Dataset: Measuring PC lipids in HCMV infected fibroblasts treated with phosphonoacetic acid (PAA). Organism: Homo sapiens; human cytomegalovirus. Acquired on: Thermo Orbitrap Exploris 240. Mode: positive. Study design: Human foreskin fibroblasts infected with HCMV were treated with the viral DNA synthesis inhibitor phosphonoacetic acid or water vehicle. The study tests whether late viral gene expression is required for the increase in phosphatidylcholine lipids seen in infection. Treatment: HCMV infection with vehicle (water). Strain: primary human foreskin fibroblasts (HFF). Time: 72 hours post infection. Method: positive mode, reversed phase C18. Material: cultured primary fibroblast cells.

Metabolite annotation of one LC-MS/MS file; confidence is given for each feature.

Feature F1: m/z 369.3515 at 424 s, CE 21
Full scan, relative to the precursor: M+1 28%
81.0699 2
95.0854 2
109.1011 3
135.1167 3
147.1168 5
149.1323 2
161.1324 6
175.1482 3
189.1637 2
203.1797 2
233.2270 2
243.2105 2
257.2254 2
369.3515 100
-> Composition C27H45+; not identified further. Likely class: Steroids and steroid derivatives. Confidence 1.00.
Peak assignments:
81.0699 C6H9+
95.0854 C7H11+
109.1011 C8H13+
135.1167 C10H15+
147.1168 C11H15+
149.1323 C11H17+
161.1324 C12H17+
175.1482 C13H19+
189.1637 C14H21+
203.1797 C15H23+
233.2270 C17H29+
243.2105 C18H27+
257.2254 C19H29+
369.3515 precursor

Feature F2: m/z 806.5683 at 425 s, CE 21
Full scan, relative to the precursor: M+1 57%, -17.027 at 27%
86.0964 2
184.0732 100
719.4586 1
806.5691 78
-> [M+H]+ of PC 38:6, C46H80NO8P. Confidence 0.97.
Peak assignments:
184.0732 C5H15NO4P+
806.5691 precursor

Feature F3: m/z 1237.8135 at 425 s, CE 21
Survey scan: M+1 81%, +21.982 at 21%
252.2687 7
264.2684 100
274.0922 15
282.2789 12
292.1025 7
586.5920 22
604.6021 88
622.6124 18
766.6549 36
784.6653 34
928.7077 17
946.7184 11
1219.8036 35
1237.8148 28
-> C63H117N2O21+; most likely C63H116N2O21 as [M+H]+. No structure assigned. Likely class: Sphingolipids. Confidence 0.96.
Structure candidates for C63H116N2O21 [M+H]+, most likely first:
GM3 d18:1/22:0, CCCCCCCCCCCCCC=CC(O)C(COC1OC(CO)C(OC2OC(CO)C(O)C(OC3(C(=O)O)CC(O)C(NC(C)=O)C(C(O)C(O)CO)O3)C2O)C(O)C1O)NC(=O)CCCCCCCCCCCCCCCCCCCCC: 45%
other: 55%
Peak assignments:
252.2687 C17H34N+
264.2684 C18H34N+
274.0922 C11H16NO7+
282.2789 C18H36NO+
292.1025 C11H18NO8+
766.6549 C46H88NO7+
784.6653 C46H90NO8+
928.7077 C52H98NO12+
946.7184 C52H100NO13+
1219.8036 C63H115N2O20+ loss of H2O
1237.8148 precursor

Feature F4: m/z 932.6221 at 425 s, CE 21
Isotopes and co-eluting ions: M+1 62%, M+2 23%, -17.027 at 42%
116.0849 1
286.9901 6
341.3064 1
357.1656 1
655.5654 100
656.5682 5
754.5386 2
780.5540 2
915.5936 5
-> [M+NH4]+ of PI 40:4, C49H87O13P (rule-based lipid annotation).
Peak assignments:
655.5654 C43H75O4+
915.5936 C49H88O13P+ loss of NH3

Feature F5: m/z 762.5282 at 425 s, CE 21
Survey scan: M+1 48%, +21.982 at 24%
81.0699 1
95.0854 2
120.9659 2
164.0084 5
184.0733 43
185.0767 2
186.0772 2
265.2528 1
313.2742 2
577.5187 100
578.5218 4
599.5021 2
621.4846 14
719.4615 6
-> [M+H]+ of PS 34:1, C40H76NO10P (rule-based lipid annotation).
Peak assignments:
577.5187 C37H69O4+
621.4846 C34H70O7P+

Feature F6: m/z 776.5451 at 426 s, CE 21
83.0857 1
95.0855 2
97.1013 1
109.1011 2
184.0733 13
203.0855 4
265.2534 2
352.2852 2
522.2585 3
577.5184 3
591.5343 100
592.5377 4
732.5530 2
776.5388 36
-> C41H79NO10P+; most likely C41H78NO10P as [M+H]+. No structure assigned. Likely class: Glycerophospholipids. Confidence 0.97.
Peak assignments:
184.0733 C5H15NO4P+
203.0855 C16H11+
591.5343 C38H71O4+
776.5388 precursor

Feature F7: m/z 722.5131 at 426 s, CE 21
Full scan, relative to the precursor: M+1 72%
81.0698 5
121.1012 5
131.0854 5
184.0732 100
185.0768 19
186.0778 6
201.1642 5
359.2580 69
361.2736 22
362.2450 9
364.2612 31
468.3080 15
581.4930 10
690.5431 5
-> Composition C41H73NO7P+; not identified further. Likely class: Glycerophospholipids. Confidence 1.00.
Peak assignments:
81.0698 C6H9+
121.1012 C9H13+
131.0854 C10H11+
184.0732 C5H15NO4P+
201.1642 C15H21+
359.2580 C23H35O3+
361.2736 C23H37O3+
362.2450 C18H37NO4P+
364.2612 C18H39NO4P+
468.3080 C22H47NO7P+
581.4930 C39H65O3+

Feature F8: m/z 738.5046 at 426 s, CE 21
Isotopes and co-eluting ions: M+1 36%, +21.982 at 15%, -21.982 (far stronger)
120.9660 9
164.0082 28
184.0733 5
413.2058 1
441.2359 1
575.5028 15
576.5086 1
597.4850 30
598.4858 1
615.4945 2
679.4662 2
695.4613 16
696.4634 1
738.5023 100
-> Composition C39H74NNaO8P+; not identified further. Likely class: Glycerophospholipids. Confidence 0.95.
Peak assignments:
164.0082 C2H8NNaO4P+
575.5028 C37H67O4+
597.4850 C37H66NaO4+
615.4945 C37H68NaO5+
679.4662 C37H69NaO7P+ loss of C2H5NO
695.4613 C37H69NaO8P+ loss of C2H5N
738.5023 precursor

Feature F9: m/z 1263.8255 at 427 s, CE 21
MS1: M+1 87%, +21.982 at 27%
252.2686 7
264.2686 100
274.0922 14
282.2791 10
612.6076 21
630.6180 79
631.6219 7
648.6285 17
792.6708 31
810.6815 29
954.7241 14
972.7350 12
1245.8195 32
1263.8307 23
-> C65H119N2O21+; most likely C65H118N2O21 as [M+H]+. No structure assigned. Likely class: Sphingolipids. Confidence 0.96.
Structure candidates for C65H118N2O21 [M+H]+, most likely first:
GM3 d18:1/24:1, CCCCCCCCC=CCCCCCCCCCCCCCC(=O)NC(COC1OC(CO)C(OC2OC(CO)C(O)C(OC3(C(=O)O)CC(O)C(NC(C)=O)C(C(O)C(O)CO)O3)C2O)C(O)C1O)C(O)C=CCCCCCCCCCCCCC: 51%
other: 49%
Peak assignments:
252.2686 C17H34N+
264.2686 C18H34N+
274.0922 C11H16NO7+
282.2791 C18H36NO+
792.6708 C48H90NO7+
810.6815 C48H92NO8+
954.7241 C54H100NO12+
972.7350 C54H102NO13+
1245.8195 C65H117N2O20+ loss of H2O
1263.8307 precursor

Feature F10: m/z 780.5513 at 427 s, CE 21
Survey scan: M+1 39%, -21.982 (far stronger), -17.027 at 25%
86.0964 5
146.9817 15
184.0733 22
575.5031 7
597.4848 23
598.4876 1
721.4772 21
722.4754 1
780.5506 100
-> Composition C42H80NNaO8P+; not identified further. Likely class: Glycerophospholipids. Confidence 0.99.
Peak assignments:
86.0964 C5H12N+
146.9817 C2H5NaO4P+
575.5031 C37H67O4+
721.4772 C39H71NaO8P+ loss of C3H9N
780.5506 precursor

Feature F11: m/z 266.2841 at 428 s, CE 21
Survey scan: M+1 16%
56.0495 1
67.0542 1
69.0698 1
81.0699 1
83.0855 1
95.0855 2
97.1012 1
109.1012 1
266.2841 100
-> Composition C18H36N+; not identified further. Confidence 1.00.
Peak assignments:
56.0495 C3H6N+
67.0542 C5H7+
69.0698 C5H9+
81.0699 C6H9+
83.0855 C6H11+
95.0855 C7H11+
97.1012 C7H13+
109.1012 C8H13+
266.2841 precursor

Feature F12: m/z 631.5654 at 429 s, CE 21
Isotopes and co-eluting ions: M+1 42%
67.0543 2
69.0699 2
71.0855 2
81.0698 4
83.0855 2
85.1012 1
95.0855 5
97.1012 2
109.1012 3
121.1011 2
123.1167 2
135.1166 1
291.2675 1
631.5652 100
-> Composition C41H75O4+; not identified further. Likely class: Glycerolipids. Confidence 0.95.
Peak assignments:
67.0543 C5H7+
69.0699 C5H9+
71.0855 C5H11+
81.0698 C6H9+
83.0855 C6H11+
85.1012 C6H13+
95.0855 C7H11+
97.1012 C7H13+
109.1012 C8H13+
121.1011 C9H13+
123.1167 C9H15+
135.1166 C10H15+
291.2675 C20H35O+
631.5652 precursor

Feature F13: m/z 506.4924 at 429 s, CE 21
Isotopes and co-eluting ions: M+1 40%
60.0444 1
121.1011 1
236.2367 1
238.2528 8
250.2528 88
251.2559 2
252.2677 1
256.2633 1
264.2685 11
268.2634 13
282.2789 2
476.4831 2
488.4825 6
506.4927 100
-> Composition C33H64NO2+; not identified further. Likely class: Sphingolipids. Confidence 1.00.
Peak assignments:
238.2528 C16H32N+
250.2528 C17H32N+
264.2685 C18H34N+
268.2634 C17H34NO+
488.4825 C33H62NO+ loss of H2O
506.4927 precursor

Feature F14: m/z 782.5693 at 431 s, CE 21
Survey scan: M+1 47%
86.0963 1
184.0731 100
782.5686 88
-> [M+H]+ of PC 36:4, C44H80NO8P. Confidence 0.93.
Peak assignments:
184.0731 C5H15NO4P+
782.5686 precursor

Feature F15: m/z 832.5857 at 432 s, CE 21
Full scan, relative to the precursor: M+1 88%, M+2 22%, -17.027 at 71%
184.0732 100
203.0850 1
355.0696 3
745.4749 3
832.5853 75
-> C48H83NO8P+; most likely C48H82NO8P as [M+H]+. No structure assigned. Likely class: Glycerophospholipids. Confidence 0.98.
Peak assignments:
184.0732 C5H15NO4P+
832.5853 precursor

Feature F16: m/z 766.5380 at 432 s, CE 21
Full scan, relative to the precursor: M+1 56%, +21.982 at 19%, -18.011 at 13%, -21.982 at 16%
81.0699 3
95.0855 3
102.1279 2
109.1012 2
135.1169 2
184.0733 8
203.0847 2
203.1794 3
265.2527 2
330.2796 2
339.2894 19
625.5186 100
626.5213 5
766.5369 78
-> Composition C43H77NO8P+; not identified further. Likely class: Glycerophospholipids. Confidence 1.00.
Peak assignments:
184.0733 C5H15NO4P+
339.2894 C21H39O3+
625.5186 C41H69O4+
766.5369 precursor

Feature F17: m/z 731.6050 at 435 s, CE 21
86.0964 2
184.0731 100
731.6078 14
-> Composition C41H84N2O6P+; not identified further. Likely class: Sphingolipids. Confidence 1.00.
Peak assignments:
184.0731 C5H15NO4P+
731.6078 precursor

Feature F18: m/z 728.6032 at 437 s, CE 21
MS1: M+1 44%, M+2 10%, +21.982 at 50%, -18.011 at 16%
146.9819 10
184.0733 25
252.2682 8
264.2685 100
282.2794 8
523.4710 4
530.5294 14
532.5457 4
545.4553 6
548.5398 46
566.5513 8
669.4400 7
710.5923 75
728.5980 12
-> Lipid: HexCer 18:1;O2/18:0 (C42H81NO8, [M+H]+).
Peak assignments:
252.2682 C17H34N+
264.2685 C18H34N+
282.2794 C18H36NO+
523.4710 C33H63O4+
530.5294 C36H68NO+
532.5457 C36H70NO+
548.5398 C36H70NO2+
566.5513 C36H72NO3+
710.5923 C42H80NO7+ loss of H2O
728.5980 precursor

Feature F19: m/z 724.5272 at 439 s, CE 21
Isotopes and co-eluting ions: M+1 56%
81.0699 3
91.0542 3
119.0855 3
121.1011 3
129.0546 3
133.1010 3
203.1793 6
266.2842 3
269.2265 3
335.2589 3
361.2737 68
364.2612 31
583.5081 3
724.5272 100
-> Composition C41H75NO7P+; not identified further. Likely class: Glycerophospholipids. Confidence 1.00.
Peak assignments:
81.0699 C6H9+
119.0855 C9H11+
121.1011 C9H13+
129.0546 C6H9O3+
133.1010 C10H13+
203.1793 C15H23+
266.2842 C18H36N+
269.2265 C20H29+
335.2589 C21H35O3+
361.2737 C23H37O3+
364.2612 C18H39NO4P+
583.5081 C39H67O3+
724.5272 precursor

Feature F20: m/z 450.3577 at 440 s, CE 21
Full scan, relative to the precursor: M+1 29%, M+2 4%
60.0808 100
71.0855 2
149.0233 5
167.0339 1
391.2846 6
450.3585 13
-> Composition C27H48NO4+; not identified further. Confidence 0.97.
Peak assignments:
60.0808 C3H10N+
149.0233 C8H5O3+
391.2846 C24H39O4+ loss of C3H9N
450.3585 precursor

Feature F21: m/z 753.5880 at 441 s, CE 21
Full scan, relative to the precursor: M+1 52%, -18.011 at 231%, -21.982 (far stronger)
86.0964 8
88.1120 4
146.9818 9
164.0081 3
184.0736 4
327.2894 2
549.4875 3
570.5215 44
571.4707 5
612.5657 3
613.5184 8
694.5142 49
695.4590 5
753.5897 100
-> Composition C41H83N2NaO6P+; not identified further. Likely class: Sphingolipids. Confidence 0.97.
Peak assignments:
86.0964 C5H12N+
88.1120 C5H14N+
146.9818 C2H5NaO4P+
164.0081 C2H8NNaO4P+
570.5215 C36H69NNaO2+
694.5142 C38H74NNaO6P+ loss of C3H9N
753.5897 precursor

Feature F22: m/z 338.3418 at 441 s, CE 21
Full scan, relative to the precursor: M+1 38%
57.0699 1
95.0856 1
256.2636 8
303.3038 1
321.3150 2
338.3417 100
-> Composition C22H44NO+; not identified further. Confidence 0.99.
Structure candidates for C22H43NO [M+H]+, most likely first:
N-cyclohexylhexadecanamide, CCCCCCCCCCCCCCCC(=O)NC1CCCCC1: 30%
other: 70%
Peak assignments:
57.0699 C4H9+
95.0856 C7H11+
256.2636 C16H34NO+ loss of C6H10
303.3038 C22H39+ loss of H2O + NH3
321.3150 C22H41O+ loss of NH3
338.3417 precursor

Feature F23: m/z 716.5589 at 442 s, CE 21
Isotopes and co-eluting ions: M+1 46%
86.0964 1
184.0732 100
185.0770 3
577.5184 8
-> C40H79NO7P+; most likely C40H78NO7P as [M+H]+. No structure assigned. Likely class: Glycerophospholipids. Confidence 0.94.
Peak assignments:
184.0732 C5H15NO4P+
577.5184 C37H69O4+

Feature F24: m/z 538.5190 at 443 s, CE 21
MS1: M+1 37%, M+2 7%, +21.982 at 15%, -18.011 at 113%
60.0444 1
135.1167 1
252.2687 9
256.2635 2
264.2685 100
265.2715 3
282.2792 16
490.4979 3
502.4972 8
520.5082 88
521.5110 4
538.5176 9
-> ceramide; Cer 18:1;O2/16:0; C34H67NO3; [M+H]+.
Peak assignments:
252.2687 C17H34N+
264.2685 C18H34N+
282.2792 C18H36NO+
502.4972 C34H64NO+ loss of 2 H2O
520.5082 C34H66NO2+ loss of H2O
538.5176 precursor

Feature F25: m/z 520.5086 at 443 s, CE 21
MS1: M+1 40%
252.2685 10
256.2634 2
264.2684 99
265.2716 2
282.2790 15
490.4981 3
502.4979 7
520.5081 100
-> Composition C34H66NO2+; not identified further. Likely class: Sphingolipids. Confidence 1.00.
Peak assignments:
252.2685 C17H34N+
264.2684 C18H34N+
282.2790 C18H36NO+
502.4979 C34H64NO+ loss of H2O
520.5081 precursor

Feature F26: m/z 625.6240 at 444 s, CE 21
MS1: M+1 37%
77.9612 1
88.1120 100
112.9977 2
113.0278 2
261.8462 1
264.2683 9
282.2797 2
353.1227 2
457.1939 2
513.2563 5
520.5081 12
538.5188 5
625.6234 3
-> Ion C39H81N2O3+; neutral C39H80N2O3, RDBE 1; structure open.
Peak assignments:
88.1120 C5H14N+
264.2683 C18H34N+
538.5188 C34H68NO3+ loss of C5H13N
625.6234 precursor

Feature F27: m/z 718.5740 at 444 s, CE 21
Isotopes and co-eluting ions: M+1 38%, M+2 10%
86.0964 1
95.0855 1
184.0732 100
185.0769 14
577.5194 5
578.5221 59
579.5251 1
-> [M+H]+ of PC O-32:1, C40H80NO7P (rule-based lipid annotation).
Peak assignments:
184.0732 C5H15NO4P+
577.5194 C37H69O4+

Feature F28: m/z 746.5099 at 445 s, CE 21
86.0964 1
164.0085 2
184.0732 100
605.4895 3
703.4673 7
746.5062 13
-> Composition C41H74NNaO7P+; not identified further. Likely class: Glycerophospholipids. Another ion of the same compound would help confirm this. Confidence 0.98.
Peak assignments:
703.4673 C39H69NaO7P+ loss of C2H5N
746.5062 precursor

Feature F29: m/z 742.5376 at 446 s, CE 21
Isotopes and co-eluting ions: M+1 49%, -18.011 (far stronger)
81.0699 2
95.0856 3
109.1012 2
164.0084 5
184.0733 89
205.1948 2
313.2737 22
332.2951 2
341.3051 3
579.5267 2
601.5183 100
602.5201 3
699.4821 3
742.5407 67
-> Composition C41H77NO8P+; not identified further. Likely class: Glycerophospholipids. Confidence 1.00.
Peak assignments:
184.0733 C5H15NO4P+
313.2737 C19H37O3+
601.5183 C39H69O4+
742.5407 precursor

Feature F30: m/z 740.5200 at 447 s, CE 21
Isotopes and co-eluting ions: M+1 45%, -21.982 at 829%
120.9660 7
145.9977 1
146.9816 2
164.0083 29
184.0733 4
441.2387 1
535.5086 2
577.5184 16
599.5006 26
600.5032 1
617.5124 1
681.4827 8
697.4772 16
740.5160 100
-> Composition C39H76NNaO8P+; not identified further. Likely class: Glycerophospholipids. Confidence 0.92.
Peak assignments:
145.9977 C2H6NNaO3P+
146.9816 C2H5NaO4P+
164.0083 C2H8NNaO4P+
441.2387 C21H39NaO6P+
535.5086 C35H67O3+
577.5184 C37H69O4+
599.5006 C37H68NaO4+
617.5124 C37H70NaO5+
681.4827 C37H71NaO7P+ loss of C2H5NO
697.4772 C37H71NaO8P+ loss of C2H5N
740.5160 precursor

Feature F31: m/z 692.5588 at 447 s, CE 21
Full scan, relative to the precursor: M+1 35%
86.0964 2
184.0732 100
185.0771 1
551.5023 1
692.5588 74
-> [M+H]+ of PC O-30:0, C38H78NO7P. Confidence 0.99.
Peak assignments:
184.0732 C5H15NO4P+
692.5588 precursor

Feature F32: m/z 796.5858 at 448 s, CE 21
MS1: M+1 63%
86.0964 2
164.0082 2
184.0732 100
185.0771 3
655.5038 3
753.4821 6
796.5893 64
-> Composition C45H83NO8P+; not identified further. Likely class: Glycerophospholipids. Confidence 0.95.
Peak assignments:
184.0732 C5H15NO4P+
796.5893 precursor

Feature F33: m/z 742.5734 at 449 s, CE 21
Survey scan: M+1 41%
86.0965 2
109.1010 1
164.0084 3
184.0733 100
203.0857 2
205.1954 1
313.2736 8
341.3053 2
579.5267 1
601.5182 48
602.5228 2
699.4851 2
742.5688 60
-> ether phosphatidylcholine; PC O-34:3; C42H80NO7P; [M+H]+.
Peak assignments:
184.0733 C5H15NO4P+
313.2736 C19H37O3+
601.5182 C39H69O4+
742.5688 precursor
